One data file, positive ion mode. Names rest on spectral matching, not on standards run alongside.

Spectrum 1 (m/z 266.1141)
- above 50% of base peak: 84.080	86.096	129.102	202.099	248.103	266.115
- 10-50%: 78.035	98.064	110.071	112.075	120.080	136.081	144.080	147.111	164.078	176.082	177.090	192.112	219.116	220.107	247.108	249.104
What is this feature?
Best ion formula, uncertain: C12H16N3O4+. RT 1.1 min.
Candidates for C12H15N3O4 [M+H]+, with the chance of each: O=C(O)C(Cc1cnc[nH]1)NCc1ccc(CO)o1 0.18; other 0.82
Peak assignments: 78.035: C5H4N+; 84.080: C5H10N+; 86.096: C5H12N+; 110.071: C5H8N3+; 112.075: C6H10NO+; 120.080: C8H10N+; 129.102: C6H13N2O+; 176.082: C9H10N3O+ (loss of C3H6O3); 177.090: C11H13O2+ (loss of CH3N3O2); 202.099: C11H12N3O+ (loss of CH2O2 + H2O); 220.107: C11H14N3O2+ (loss of CH2O2); 248.103: C12H14N3O3+ (loss of H2O); 266.115: precursor

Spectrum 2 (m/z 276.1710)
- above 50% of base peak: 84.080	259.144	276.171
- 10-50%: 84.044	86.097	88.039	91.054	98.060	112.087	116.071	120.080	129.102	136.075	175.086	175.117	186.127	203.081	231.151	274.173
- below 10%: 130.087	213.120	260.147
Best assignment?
Composition C15H22N3O2+; not identified further. Likely class: Carboxylic acids and derivatives. RT 1.1 min.
Candidates for C15H21N3O2 [M+H]+, with the chance of each: 3-(4-aminobutyl)-6-benzylpiperazine-2,5-dione, NCCCCC1NC(=O)C(Cc2ccccc2)NC1=O 0.41; other 0.59
Peak assignments: 84.044: C4H6NO+; 86.097: C5H12N+; 88.039: C3H6NO2+; 91.054: C7H7+; 98.060: C5H8NO+; 112.087: C5H10N3+; 116.071: C5H10NO2+; 120.080: C8H10N+; 129.102: C6H13N2O+; 130.087: C6H12NO2+; 175.086: C10H11N2O+; 186.127: C13H16N+ (loss of C2H6N2O2); 203.081: C11H11N2O2+ (loss of C4H11N); 231.151: C14H19N2O+ (loss of CH3NO); 259.144: C15H19N2O2+ (loss of NH3); 276.171: precursor

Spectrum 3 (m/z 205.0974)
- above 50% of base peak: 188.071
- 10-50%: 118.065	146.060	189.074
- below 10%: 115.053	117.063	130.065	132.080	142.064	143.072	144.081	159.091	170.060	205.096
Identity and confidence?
[M+H]+ of Tryptophan (C11H12N2O2); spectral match. NC(Cc1c[nH]c2ccccc12)C(=O)O The spectrum does not separate it from O=C(O)CNCc1c[nH]c2ccccc12. Belongs to Organoheterocyclic compounds > Indoles and derivatives. RT 1.1 min.
Peak assignments: 115.053: C9H7+ (loss of C2H6N2O2); 118.065: C8H8N+ (loss of C3H5NO2); 130.065: C9H8N+ (loss of C2H5NO2); 132.080: C9H10N+ (loss of C2H3NO2); 144.081: C10H10N+ (loss of CH3NO2); 146.060: C9H8NO+ (loss of C2H5NO); 159.091: C10H11N2+ (loss of CH2O2); 170.060: C11H8NO+ (loss of H2O + NH3); 188.071: C11H10NO2+ (loss of NH3); 205.096: precursor

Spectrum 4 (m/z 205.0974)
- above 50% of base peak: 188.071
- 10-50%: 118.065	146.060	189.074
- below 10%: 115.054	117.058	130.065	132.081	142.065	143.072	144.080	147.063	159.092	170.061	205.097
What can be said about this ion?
Level 2: Tryptophan | C11H12N2O2 | [M+H]+ | NC(Cc1c[nH]c2ccccc12)C(=O)O Ambiguous: O=C(O)CNCc1c[nH]c2ccccc12 fits too. (Indoles and derivatives). RT 1.1 min.
Peak assignments: 115.054: C9H7+ (loss of C2H6N2O2); 118.065: C8H8N+ (loss of C3H5NO2); 130.065: C9H8N+ (loss of C2H5NO2); 132.081: C9H10N+ (loss of C2H3NO2); 142.065: C10H8N+ (loss of CH5NO2); 146.060: C9H8NO+ (loss of C2H5NO); 159.092: C10H11N2+ (loss of CH2O2); 170.061: C11H8NO+ (loss of H2O + NH3); 188.071: C11H10NO2+ (loss of NH3); 205.097: precursor

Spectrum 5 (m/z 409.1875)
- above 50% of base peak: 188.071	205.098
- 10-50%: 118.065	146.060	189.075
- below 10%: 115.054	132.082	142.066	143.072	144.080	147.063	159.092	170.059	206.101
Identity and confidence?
Composition C22H25N4O4+; not identified further. Likely class: Indoles and derivatives. RT 1.2 min.
Peak assignments: 118.065: C8H8N+; 146.060: C9H8NO+; 159.092: C10H11N2+; 188.071: C11H10NO2+; 205.098: C11H13N2O2+

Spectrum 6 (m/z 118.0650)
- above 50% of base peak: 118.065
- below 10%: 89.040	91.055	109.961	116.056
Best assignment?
Composition C8H8N+; not identified further. RT 1.2 min.
Peak assignments: 89.040: C7H5+ (loss of CH3N); 91.055: C7H7+ (loss of HCN); 118.065: precursor

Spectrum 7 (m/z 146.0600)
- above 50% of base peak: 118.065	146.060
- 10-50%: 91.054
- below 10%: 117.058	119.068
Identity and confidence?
Composition C9H8NO+; not identified further. RT 1.2 min.
Peak assignments: 91.054: C7H7+ (loss of C2HNO); 118.065: C8H8N+ (loss of CO); 146.060: precursor

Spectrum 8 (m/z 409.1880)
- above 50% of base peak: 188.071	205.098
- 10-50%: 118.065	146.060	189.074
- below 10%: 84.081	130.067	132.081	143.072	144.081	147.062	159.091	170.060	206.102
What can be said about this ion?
Composition C22H25N4O4+; not identified further. Likely class: Indoles and derivatives. RT 1.2 min.
Peak assignments: 118.065: C8H8N+; 132.081: C9H10N+; 144.081: C10H10N+; 146.060: C9H8NO+; 159.091: C10H11N2+; 188.071: C11H10NO2+; 205.098: C11H13N2O2+

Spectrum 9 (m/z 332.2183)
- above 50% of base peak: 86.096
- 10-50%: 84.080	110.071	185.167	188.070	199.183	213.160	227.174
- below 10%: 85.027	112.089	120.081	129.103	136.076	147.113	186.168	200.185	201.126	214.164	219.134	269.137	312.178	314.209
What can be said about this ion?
C15H30N3O5+; most likely C15H29N3O5 as [M+H]+. No structure assigned. Likely class: Polypeptides. RT 1.2 min.
Candidates for C15H29N3O5 [M+H]+, with the chance of each: Ile-Val-Thr, CCC(C)C(N)C(=O)NC(C(=O)NC(C(=O)O)C(C)O)C(C)C 0.26; Leu-Val-Thr, CC(C)CC(N)C(=O)NC(C(=O)NC(C(=O)O)C(C)O)C(C)C 0.21; other 0.53
Peak assignments: 84.080: C5H10N+; 86.096: C5H12N+; 110.071: C5H8N3+; 120.081: C8H10N+; 129.103: C6H13N2O+; 136.076: C8H10NO+; 147.113: C6H15N2O2+; 213.160: C11H21N2O2+; 219.134: C9H19N2O4+; 314.209: C15H28N3O4+ (loss of H2O)

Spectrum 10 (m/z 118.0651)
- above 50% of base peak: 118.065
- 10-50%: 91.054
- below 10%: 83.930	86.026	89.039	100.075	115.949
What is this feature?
Composition C8H8N+; not identified further. RT 1.2 min.
Peak assignments: 89.039: C7H5+ (loss of CH3N); 91.054: C7H7+ (loss of HCN); 118.065: precursor

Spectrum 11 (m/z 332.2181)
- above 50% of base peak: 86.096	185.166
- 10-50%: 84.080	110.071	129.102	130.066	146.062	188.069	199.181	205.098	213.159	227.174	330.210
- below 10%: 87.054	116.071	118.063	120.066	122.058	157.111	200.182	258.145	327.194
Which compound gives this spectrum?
C15H30N3O5+; most likely C15H29N3O5 as [M+H]+. No structure assigned. RT 1.3 min.
Peak assignments: 84.080: C5H10N+; 86.096: C5H12N+; 110.071: C5H8N3+; 116.071: C5H10NO2+; 120.066: C4H10NO3+; 129.102: C6H13N2O+; 130.066: C9H8N+; 185.166: C10H21N2O+; 199.181: C11H23N2O+; 213.159: C11H21N2O2+; 227.174: C12H23N2O2+; 258.145: C11H20N3O4+ (loss of C4H10O)

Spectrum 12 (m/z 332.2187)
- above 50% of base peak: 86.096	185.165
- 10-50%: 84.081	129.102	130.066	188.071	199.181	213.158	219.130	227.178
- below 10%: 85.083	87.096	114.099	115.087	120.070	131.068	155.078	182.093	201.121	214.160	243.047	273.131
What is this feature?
C15H30N3O5+; most likely C15H29N3O5 as [M+H]+. No structure assigned. RT 1.3 min.
Peak assignments: 84.081: C5H10N+; 86.096: C5H12N+; 115.087: C5H11N2O+; 129.102: C6H13N2O+; 130.066: C9H8N+; 182.093: C8H12N3O2+; 185.165: C10H21N2O+; 199.181: C11H23N2O+

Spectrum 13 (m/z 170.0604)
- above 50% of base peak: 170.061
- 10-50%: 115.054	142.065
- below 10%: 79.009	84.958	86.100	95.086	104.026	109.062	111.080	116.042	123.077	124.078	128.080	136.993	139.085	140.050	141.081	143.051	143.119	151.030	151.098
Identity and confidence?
Composition C11H8NO+; not identified further. RT 1.3 min.
Candidates for C11H9NO2 [M+H-H2O]+, with the chance of each: Indoleacrylic acid, O=C(O)C=Cc1c[nH]c2ccccc12 0.30; other 0.70
Peak assignments: 115.054: C9H7+ (loss of C2HNO); 140.050: C10H6N+ (loss of CH2O); 142.065: C10H8N+ (loss of CO); 170.061: precursor

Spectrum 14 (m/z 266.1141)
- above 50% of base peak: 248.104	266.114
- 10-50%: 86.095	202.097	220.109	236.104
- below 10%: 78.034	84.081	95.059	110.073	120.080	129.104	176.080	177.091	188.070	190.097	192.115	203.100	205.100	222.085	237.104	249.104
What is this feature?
C12H16N3O4+; most likely C12H15N3O4 as [M+H]+. No structure assigned. RT 1.5 min.
Peak assignments: 78.034: C5H4N+; 84.081: C5H10N+; 177.091: C11H13O2+ (loss of CH3N3O2); 190.097: C10H12N3O+ (loss of C2H4O3); 202.097: C11H12N3O+ (loss of CH2O2 + H2O); 220.109: C11H14N3O2+ (loss of CH2O2); 236.104: C11H14N3O3+ (loss of CH2O); 248.104: C12H14N3O3+ (loss of H2O); 266.114: precursor

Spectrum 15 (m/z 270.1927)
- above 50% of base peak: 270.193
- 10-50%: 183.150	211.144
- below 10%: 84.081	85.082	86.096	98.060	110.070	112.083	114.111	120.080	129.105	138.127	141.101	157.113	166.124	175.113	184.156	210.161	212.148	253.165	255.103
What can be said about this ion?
C12H24N5O2+; most likely C12H23N5O2 as [M+H]+. No structure assigned. Likely class: Carboxylic acids and derivatives. RT 1.5 min.
Candidates for C12H23N5O2 [M+H]+, with the chance of each: cyclo(L-Leu-Arg), CC(C)CC1NC(=O)C(CCCNC(=N)N)NC1=O 0.49; CCC(C)C1NC(=O)C(CCCNC(=N)N)NC1=O (in silico) 0.08; other 0.43
Peak assignments: 84.081: C5H10N+; 86.096: C5H12N+; 98.060: C5H8NO+; 138.127: C9H16N+; 166.124: C10H16NO+; 183.150: C10H19N2O+ (loss of C2H5N3O); 210.161: C11H20N3O+ (loss of CH4N2O); 211.144: C11H19N2O2+ (loss of CH5N3); 253.165: C12H21N4O2+ (loss of NH3); 270.193: precursor

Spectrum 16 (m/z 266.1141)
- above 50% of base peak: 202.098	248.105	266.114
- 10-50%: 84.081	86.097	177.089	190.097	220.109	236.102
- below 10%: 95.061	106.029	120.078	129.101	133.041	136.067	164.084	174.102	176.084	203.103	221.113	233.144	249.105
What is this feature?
C12H16N3O4+; most likely C12H15N3O4 as [M+H]+. No structure assigned. RT 1.5 min.
Peak assignments: 84.081: C5H10N+; 86.097: C5H12N+; 95.061: C5H7N2+; 106.029: C6H4NO+; 120.078: C3H10N3O2+; 133.041: C7H5N2O+; 174.102: C10H12N3+ (loss of C2H4O4); 190.097: C10H12N3O+ (loss of C2H4O3); 202.098: C11H12N3O+ (loss of CH2O2 + H2O); 220.109: C11H14N3O2+ (loss of CH2O2); 248.105: C12H14N3O3+ (loss of H2O); 266.114: precursor

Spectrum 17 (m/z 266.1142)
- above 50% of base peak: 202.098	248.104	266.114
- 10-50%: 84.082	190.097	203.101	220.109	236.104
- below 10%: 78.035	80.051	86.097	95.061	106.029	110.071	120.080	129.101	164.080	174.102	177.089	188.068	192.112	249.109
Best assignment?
C12H16N3O4+; most likely C12H15N3O4 as [M+H]+. No structure assigned. RT 1.5 min.
Peak assignments: 78.035: C5H4N+; 84.082: C5H10N+; 86.097: C5H12N+; 95.061: C5H7N2+; 106.029: C6H4NO+; 110.071: C5H8N3+; 174.102: C10H12N3+ (loss of C2H4O4); 177.089: C9H11N3O+•; 188.068: C6H10N3O4+ (loss of C6H6); 190.097: C10H12N3O+ (loss of C2H4O3); 202.098: C11H12N3O+ (loss of CH2O2 + H2O); 220.109: C11H14N3O2+ (loss of CH2O2); 236.104: C11H14N3O3+ (loss of CH2O); 248.104: C12H14N3O3+ (loss of H2O); 266.114: precursor

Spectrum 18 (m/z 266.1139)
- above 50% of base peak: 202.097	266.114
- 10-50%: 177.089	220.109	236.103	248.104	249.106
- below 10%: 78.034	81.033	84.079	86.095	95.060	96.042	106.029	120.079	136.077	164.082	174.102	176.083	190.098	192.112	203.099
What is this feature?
C12H16N3O4+; most likely C12H15N3O4 as [M+H]+. No structure assigned. RT 1.5 min.
Peak assignments: 78.034: C5H4N+; 81.033: C5H5O+; 95.060: C5H7N2+; 106.029: C6H4NO+; 164.082: C8H10N3O+; 176.083: C11H12O2+•; 190.098: C10H12N3O+ (loss of C2H4O3); 192.112: C10H14N3O+ (loss of C2H2O3); 202.097: C11H12N3O+ (loss of CH2O2 + H2O); 220.109: C11H14N3O2+ (loss of CH2O2); 236.103: C11H14N3O3+ (loss of CH2O); 248.104: C12H14N3O3+ (loss of H2O); 266.114: precursor

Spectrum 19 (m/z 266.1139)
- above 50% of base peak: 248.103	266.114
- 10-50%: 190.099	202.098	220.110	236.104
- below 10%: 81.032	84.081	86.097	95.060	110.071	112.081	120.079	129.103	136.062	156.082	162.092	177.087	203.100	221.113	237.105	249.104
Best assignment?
C12H16N3O4+; most likely C12H15N3O4 as [M+H]+. No structure assigned. RT 1.5 min.
Peak assignments: 84.081: C5H10N+; 86.097: C5H12N+; 95.060: C5H7N2+; 110.071: C5H8N3+; 129.103: C6H13N2O+; 156.082: C11H10N+; 162.092: C10H12NO+; 177.087: C6H13N2O4+ (loss of C6H3N); 190.099: C10H12N3O+ (loss of C2H4O3); 202.098: C11H12N3O+ (loss of CH2O2 + H2O); 236.104: C11H14N3O3+ (loss of CH2O); 248.103: C12H14N3O3+ (loss of H2O); 266.114: precursor

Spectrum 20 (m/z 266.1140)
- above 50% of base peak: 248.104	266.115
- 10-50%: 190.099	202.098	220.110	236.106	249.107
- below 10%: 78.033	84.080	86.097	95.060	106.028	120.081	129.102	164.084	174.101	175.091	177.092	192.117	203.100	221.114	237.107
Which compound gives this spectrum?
C12H16N3O4+; most likely C12H15N3O4 as [M+H]+. No structure assigned. RT 1.6 min.
Peak assignments: 84.080: C5H10N+; 86.097: C5H12N+; 95.060: C5H7N2+; 106.028: C6H4NO+; 120.081: C8H10N+; 129.102: C6H13N2O+; 190.099: C10H12N3O+ (loss of C2H4O3); 202.098: C11H12N3O+ (loss of CH2O2 + H2O); 220.110: C11H14N3O2+ (loss of CH2O2); 248.104: C12H14N3O3+ (loss of H2O); 266.115: precursor

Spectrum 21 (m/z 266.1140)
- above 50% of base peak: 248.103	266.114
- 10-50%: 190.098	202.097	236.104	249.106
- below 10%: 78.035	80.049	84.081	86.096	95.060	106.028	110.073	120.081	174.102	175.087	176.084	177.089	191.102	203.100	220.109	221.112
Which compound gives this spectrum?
C12H16N3O4+; most likely C12H15N3O4 as [M+H]+. No structure assigned. RT 1.6 min.
Peak assignments: 80.049: C5H6N+; 84.081: C5H10N+; 86.096: C5H12N+; 95.060: C5H7N2+; 106.028: C6H4NO+; 120.081: C8H10N+; 174.102: C10H12N3+ (loss of C2H4O4); 175.087: C10H11N2O+ (loss of C2H5NO3); 190.098: C10H12N3O+ (loss of C2H4O3); 202.097: C11H12N3O+ (loss of CH2O2 + H2O); 220.109: C11H14N3O2+ (loss of CH2O2); 236.104: C11H14N3O3+ (loss of CH2O); 248.103: C12H14N3O3+ (loss of H2O); 266.114: precursor

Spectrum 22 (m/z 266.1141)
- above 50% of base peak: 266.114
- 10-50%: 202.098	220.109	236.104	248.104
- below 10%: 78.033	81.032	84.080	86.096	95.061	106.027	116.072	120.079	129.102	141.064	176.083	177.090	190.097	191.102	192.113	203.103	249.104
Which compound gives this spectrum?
C12H16N3O4+; most likely C12H15N3O4 as [M+H]+. No structure assigned. RT 1.6 min.
Peak assignments: 84.080: C5H10N+; 86.096: C5H12N+; 95.061: C5H7N2+; 116.072: C5H10NO2+; 129.102: C6H13N2O+; 176.083: C9H10N3O+ (loss of C3H6O3); 190.097: C10H12N3O+ (loss of C2H4O3); 192.113: C10H14N3O+ (loss of C2H2O3); 202.098: C11H12N3O+ (loss of CH2O2 + H2O); 220.109: C11H14N3O2+ (loss of CH2O2); 236.104: C11H14N3O3+ (loss of CH2O); 248.104: C12H14N3O3+ (loss of H2O); 266.114: precursor

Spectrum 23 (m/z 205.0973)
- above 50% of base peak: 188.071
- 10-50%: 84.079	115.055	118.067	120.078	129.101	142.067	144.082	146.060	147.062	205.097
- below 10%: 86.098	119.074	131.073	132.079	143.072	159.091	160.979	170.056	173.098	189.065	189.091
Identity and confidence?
C11H13N2O2+; most likely C11H12N2O2 as [M+H]+. No structure assigned. RT 1.7 min.
Candidates for C11H12N2O2 [M+H]+, with the chance of each: Tryptophan, NC(Cc1c[nH]c2ccccc12)C(=O)O 0.21; other 0.79
Peak assignments: 115.055: C9H7+ (loss of C2H6N2O2); 144.082: C10H10N+ (loss of CH3NO2); 146.060: C9H8NO+ (loss of C2H5NO); 188.071: C11H10NO2+ (loss of NH3); 189.065: C10H9N2O2+ (loss of CH4); 205.097: precursor

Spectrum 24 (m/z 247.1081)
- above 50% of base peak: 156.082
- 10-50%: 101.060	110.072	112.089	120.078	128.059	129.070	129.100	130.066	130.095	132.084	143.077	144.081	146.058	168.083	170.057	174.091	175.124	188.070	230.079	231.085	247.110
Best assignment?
C13H15N2O3+; most likely C13H14N2O3 as [M+H]+. No structure assigned. RT 2.0 min.
Peak assignments: 101.060: C5H9O2+; 129.070: C10H9+; 130.066: C9H8N+; 144.081: C10H10N+; 156.082: C11H10N+ (loss of C2H5NO3); 174.091: C11H12NO+ (loss of C2H3NO2); 175.124: C11H15N2+ (loss of C2O3); 188.070: C11H10NO2+ (loss of C2H5NO); 247.110: precursor

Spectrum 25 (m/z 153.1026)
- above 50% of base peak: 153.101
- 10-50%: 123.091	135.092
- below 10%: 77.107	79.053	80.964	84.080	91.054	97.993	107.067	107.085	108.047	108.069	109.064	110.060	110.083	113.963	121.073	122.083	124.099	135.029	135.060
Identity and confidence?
Composition C8H13N2O+; not identified further. RT 2.0 min.
Peak assignments: 84.080: C5H10N+ (loss of C3H3NO); 91.054: C7H7+ (loss of CH6N2O); 110.060: C6H8NO+ (loss of C2H5N); 122.083: C7H10N2+•; 123.091: C7H11N2+ (loss of CH2O); 135.092: C8H11N2+ (loss of H2O); 153.101: precursor

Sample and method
Species: Eggerthella lenta
Instrument: maXis
Preparation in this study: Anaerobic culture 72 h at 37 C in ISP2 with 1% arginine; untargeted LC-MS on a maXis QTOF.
Time: 72 h
Setting: anaerobic, 37 C
Medium: ISP2 with 1% arginine
Method: maXis
Strain: AB12n2
Title: UCSF E lenta cultures of 30 isolates
MassIVE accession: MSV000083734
